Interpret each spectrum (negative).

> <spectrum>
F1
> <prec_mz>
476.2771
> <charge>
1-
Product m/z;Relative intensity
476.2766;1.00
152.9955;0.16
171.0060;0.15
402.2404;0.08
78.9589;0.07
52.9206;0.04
The ion is C23H43NO7P-. Class: Glycerophospholipids. tR 370 s. Collision energy 30.
Fragment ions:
  476.2766 C23H43NO7P- (precursor)
  402.2404 C20H37NO5P- (C3H6O2 lost)
  171.0060 C3H8O6P-
  152.9955 C3H6O5P-
  78.9589 O3P-

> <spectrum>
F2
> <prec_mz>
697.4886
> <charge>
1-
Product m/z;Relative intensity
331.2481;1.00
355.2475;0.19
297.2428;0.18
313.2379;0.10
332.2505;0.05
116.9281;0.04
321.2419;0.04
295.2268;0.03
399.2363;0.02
Level 4: C39H69O10-. tR 369 s. Collision energy 30.
Fragment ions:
  355.2475 C20H35O5-
  331.2481 C18H35O5-
  313.2379 C18H33O4-
  297.2428 C18H33O3-

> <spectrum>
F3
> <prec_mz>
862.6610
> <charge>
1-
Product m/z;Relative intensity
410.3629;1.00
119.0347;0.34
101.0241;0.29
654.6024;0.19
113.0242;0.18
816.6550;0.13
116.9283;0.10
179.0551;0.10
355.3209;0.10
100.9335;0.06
The ion is C47H92NO12-. tR 372 s. Collision energy 30.
Fragment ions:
  816.6550 C46H90NO10- (CH2O2 lost)
  654.6024 C40H80NO5-
  410.3629 C25H48NO3-
  355.3209 C22H43O3-
  179.0551 C6H11O6-
  119.0347 C4H7O4-
  113.0242 C5H5O3-
  101.0241 C4H5O3-

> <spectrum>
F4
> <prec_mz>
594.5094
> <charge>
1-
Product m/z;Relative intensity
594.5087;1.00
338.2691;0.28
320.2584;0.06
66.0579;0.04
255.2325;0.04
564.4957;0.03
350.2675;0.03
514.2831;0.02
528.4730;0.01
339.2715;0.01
Ion C36H68NO5-, likely [M-H]- of C36H69NO5; structure open. tR 371 s. Collision energy 30.
Fragment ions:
  594.5087 C36H68NO5- (precursor)
  338.2691 C20H36NO3-
  320.2584 C20H34NO2-
  255.2325 C16H31O2-

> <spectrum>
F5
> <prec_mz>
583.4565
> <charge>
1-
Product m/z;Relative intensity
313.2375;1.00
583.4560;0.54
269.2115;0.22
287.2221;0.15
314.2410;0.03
The ion is C34H63O7-. tR 368 s. Collision energy 30.
Fragment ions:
  583.4560 C34H63O7- (precursor)
  313.2375 C18H33O4-
  287.2221 C16H31O4-
  269.2115 C16H29O3-

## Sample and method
Sample origin: Mus musculus
Acquired on: Thermo Orbitrap Exploris 120
Preparation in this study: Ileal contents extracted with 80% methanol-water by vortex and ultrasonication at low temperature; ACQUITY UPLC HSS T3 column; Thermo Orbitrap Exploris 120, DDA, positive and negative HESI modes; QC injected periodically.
Run details: strain: C57BL/6J; dose: 24 mg/kg; material: ileal contents; time: 8 weeks; extract: 80% methanol-water; treatment: sodium fluoride (gavage)
Project: High fluoride exposure disrupts the intestinal microbiota and induces intestinal barrier damage
Repository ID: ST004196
